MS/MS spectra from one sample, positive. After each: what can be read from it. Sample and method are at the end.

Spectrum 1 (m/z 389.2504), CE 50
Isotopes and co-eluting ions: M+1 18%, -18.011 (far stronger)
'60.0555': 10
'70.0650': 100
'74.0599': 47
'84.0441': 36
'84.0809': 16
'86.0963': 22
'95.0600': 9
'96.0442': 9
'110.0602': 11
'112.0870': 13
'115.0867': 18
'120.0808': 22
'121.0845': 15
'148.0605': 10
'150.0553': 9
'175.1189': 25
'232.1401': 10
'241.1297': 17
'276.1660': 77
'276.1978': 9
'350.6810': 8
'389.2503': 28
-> Ion C16H33N6O5+, likely [M+H]+ of C16H32N6O5; structure open. Observed at 651 s.
Peak assignments: 389.2503: C16H33N6O5+ precursor | 276.1660: C10H22N5O4+ (C6H11NO lost) | 241.1297: C10H17N4O3+ (C6H16N2O2 lost) | 232.1401: C8H18N5O3+ (C8H15NO2 lost) | 175.1189: C6H15N4O2+ | 150.0553: C8H8NO2+ | 148.0605: C5H10NO4+ | 120.0808: C8H10N+ | 115.0867: C5H11N2O+ | 112.0870: C5H10N3+ | 110.0602: C6H8NO+ | 96.0442: C5H6NO+ | 95.0600: C5H7N2+ | 86.0963: C5H12N+ | 84.0809: C5H10N+ | 84.0441: C4H6NO+ | 74.0599: C3H8NO+ | 70.0650: C4H8N+

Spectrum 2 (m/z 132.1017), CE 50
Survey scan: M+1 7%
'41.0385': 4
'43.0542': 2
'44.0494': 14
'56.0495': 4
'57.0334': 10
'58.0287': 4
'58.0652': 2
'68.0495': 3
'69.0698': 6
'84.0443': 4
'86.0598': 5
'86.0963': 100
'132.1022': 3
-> C6H13NO2, [M+H]+: Leucine or an isomer (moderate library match). CC(C)CC(N)C(=O)O Could also be Norleucine (CCCCC(N)C(=O)O). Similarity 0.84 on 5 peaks. Observed at 651 s.
Peak assignments: 132.1022: C6H14NO2+ precursor | 86.0963: C5H12N+ (CH2O2 lost) | 69.0698: C5H9+ (CH5NO2 lost) | 44.0494: C2H6N+ (C4H8O2 lost) | 43.0542: C3H7+ (C3H7NO2 lost) | 41.0385: C3H5+ (C3H9NO2 lost)

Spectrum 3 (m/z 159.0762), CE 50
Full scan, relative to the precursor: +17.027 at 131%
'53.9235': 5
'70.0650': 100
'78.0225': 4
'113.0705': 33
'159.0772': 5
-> Ion C6H11N2O3+, likely [M+H]+ of C6H10N2O3; structure open. Class: Carboxylic acids and derivatives. Observed at 651 s.
Peak assignments: 159.0772: C6H11N2O3+ precursor | 113.0705: C5H9N2O+ (CH2O2 lost) | 70.0650: C4H8N+ (C2H3NO3 lost)

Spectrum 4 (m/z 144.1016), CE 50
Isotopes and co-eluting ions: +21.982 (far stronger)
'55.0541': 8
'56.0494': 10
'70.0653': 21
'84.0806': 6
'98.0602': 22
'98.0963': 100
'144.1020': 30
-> Composition C7H14NO2+; not identified further. Observed at 650 s.
Peak assignments: 144.1020: C7H14NO2+ precursor | 98.0963: C6H12N+ (CH2O2 lost) | 98.0602: C5H8NO+ (C2H6O lost) | 84.0806: C5H10N+ (C2H4O2 lost) | 70.0653: C4H8N+ (C3H6O2 lost) | 56.0494: C3H6N+ (C4H8O2 lost) | 55.0541: C4H7+ (C3H7NO2 lost)

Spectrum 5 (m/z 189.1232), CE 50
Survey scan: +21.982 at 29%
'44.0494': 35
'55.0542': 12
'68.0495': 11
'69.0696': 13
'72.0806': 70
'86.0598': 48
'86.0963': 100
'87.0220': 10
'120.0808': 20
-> Composition C8H17N2O3+; not identified further. Class: Carboxylic acids and derivatives. Possibly formed in the source. Observed at 651 s.
Peak assignments: 86.0963: C5H12N+ (C3H5NO3 lost) | 86.0598: C4H8NO+ (C4H9NO2 lost) | 72.0806: C4H10N+ (C4H7NO3 lost) | 69.0696: C5H9+ (C3H8N2O3 lost) | 68.0495: C4H6N+ (C4H11NO3 lost) | 55.0542: C4H7+ (C4H10N2O3 lost) | 44.0494: C2H6N+ (C6H11NO3 lost)

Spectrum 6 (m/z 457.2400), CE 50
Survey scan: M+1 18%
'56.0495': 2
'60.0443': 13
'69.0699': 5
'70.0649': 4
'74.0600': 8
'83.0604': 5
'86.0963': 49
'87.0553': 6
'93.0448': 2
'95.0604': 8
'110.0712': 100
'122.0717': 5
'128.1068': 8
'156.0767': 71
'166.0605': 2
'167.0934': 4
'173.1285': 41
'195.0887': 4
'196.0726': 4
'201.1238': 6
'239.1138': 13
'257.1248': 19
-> Ion C19H33N6O7+, likely [M+H]+ of C19H32N6O7; structure open. Class: Polypeptides. Observed at 651 s.
Ranked candidates for C19H32N6O7 [M+H]+: CC(C)CC(NC(=O)C(N)CO)C(=O)NC(C(=O)NC(Cc1cnc[nH]1)C(=O)O)C(C)O (in silico) (0.07) | CCC(C)C(NC(=O)C(N)CO)C(=O)NC(C(=O)NC(Cc1cnc[nH]1)C(=O)O)C(C)O (in silico) (0.06) | none of these (0.87)
Peak assignments: 257.1248: C10H17N4O4+ | 239.1138: C10H15N4O3+ | 201.1238: C9H17N2O3+ | 173.1285: C8H17N2O2+ | 167.0934: C7H11N4O+ | 156.0767: C6H10N3O2+ | 128.1068: C7H14NO+ | 122.0717: C6H8N3+ | 110.0712: C5H8N3+ | 95.0604: C5H7N2+ | 87.0553: C3H7N2O+ | 86.0963: C5H12N+ | 83.0604: C4H7N2+ | 74.0600: C3H8NO+ | 70.0649: C4H8N+ | 69.0699: C5H9+ | 60.0443: C2H6NO+

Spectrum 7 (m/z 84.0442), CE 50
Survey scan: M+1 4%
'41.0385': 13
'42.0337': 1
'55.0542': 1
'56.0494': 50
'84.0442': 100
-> Composition C4H6NO+; not identified further. Observed at 651 s.
Peak assignments: 84.0442: C4H6NO+ precursor | 56.0494: C3H6N+ (CO lost) | 41.0385: C3H5+ (HNCO lost)

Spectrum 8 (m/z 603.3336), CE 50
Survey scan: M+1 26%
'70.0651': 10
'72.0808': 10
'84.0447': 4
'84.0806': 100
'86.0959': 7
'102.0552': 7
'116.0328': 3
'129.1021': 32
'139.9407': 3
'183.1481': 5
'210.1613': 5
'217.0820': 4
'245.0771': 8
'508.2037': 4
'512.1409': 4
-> Ion C26H47N6O10+, likely [M+H]+ of C26H46N6O10; structure open. Observed at 652 s.
Peak assignments: 183.1481: C10H19N2O+ | 129.1021: C6H13N2O+ | 102.0552: C4H8NO2+ | 86.0959: C5H12N+ | 84.0806: C5H10N+ | 84.0447: C4H6NO+ | 72.0808: C4H10N+ | 70.0651: C4H8N+

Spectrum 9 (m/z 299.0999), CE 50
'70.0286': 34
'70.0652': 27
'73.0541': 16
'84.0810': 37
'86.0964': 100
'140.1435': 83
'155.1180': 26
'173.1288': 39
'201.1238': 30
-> Ion C9H20N2O7P+, likely [M+H]+ of C9H19N2O7P; structure open. Class: Carboxylic acids and derivatives. Observed at 651 s.
Ranked candidates for C9H19N2O7P [M+H]+: CCC(C)C(NC(=O)C(N)COP(=O)(O)O)C(=O)O (in silico) (0.08) | CC(C)CC(NC(=O)C(N)COP(=O)(O)O)C(=O)O (in silico) (0.04) | none of these (0.88)
Peak assignments: 201.1238: C9H17N2O3+ (H3PO4 lost) | 173.1288: C8H17N2O2+ (CH3O5P lost) | 155.1180: C8H15N2O+ (CH5O6P lost) | 140.1435: C9H18N+ (H2NO7P lost) | 86.0964: C5H12N+ | 84.0810: C5H10N+ | 70.0652: C4H8N+ | 70.0286: C3H4NO+

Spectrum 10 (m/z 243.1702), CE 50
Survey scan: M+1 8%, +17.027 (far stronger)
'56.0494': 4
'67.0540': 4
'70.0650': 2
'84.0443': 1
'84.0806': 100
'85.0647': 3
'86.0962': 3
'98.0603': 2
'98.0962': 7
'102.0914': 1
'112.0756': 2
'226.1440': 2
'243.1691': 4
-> Composition C12H23N2O3+; not identified further. Observed at 651 s.
Peak assignments: 243.1691: C12H23N2O3+ precursor | 98.0962: C6H12N+ (C6H11NO3 lost) | 84.0806: C5H10N+ (C7H13NO3 lost)

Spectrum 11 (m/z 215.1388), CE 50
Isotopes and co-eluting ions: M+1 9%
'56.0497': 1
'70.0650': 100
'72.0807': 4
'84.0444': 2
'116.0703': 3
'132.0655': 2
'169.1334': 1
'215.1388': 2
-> Composition C10H19N2O3+; not identified further. Class: Carboxylic acids and derivatives. Possibly formed in the source. Observed at 652 s.
Peak assignments: 215.1388: C10H19N2O3+ precursor | 70.0650: C4H8N+ (C6H11NO3 lost)

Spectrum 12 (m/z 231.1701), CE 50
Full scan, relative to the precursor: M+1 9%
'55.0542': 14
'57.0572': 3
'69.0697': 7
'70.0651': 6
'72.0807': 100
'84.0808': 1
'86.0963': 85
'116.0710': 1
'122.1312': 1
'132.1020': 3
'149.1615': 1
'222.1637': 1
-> Putatively ValylIsoleucine (C11H22N2O3, [M+H]+): CCC(C)C(NC(=O)C(N)C(C)C)C(=O)O Isomers are not excluded. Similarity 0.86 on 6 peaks. Observed at 651 s.
Peak assignments: 132.1020: C6H14NO2+ (C5H9NO lost) | 116.0710: C5H10NO2+ (C6H13NO lost) | 86.0963: C5H12N+ (C6H11NO3 lost) | 84.0808: C5H10N+ (C6H13NO3 lost) | 72.0807: C4H10N+ (C7H13NO3 lost) | 70.0651: C4H8N+ (C7H15NO3 lost) | 55.0542: C4H7+ (C7H16N2O3 lost)

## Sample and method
Instrument: Thermo Orbitrap Exploris 240
Run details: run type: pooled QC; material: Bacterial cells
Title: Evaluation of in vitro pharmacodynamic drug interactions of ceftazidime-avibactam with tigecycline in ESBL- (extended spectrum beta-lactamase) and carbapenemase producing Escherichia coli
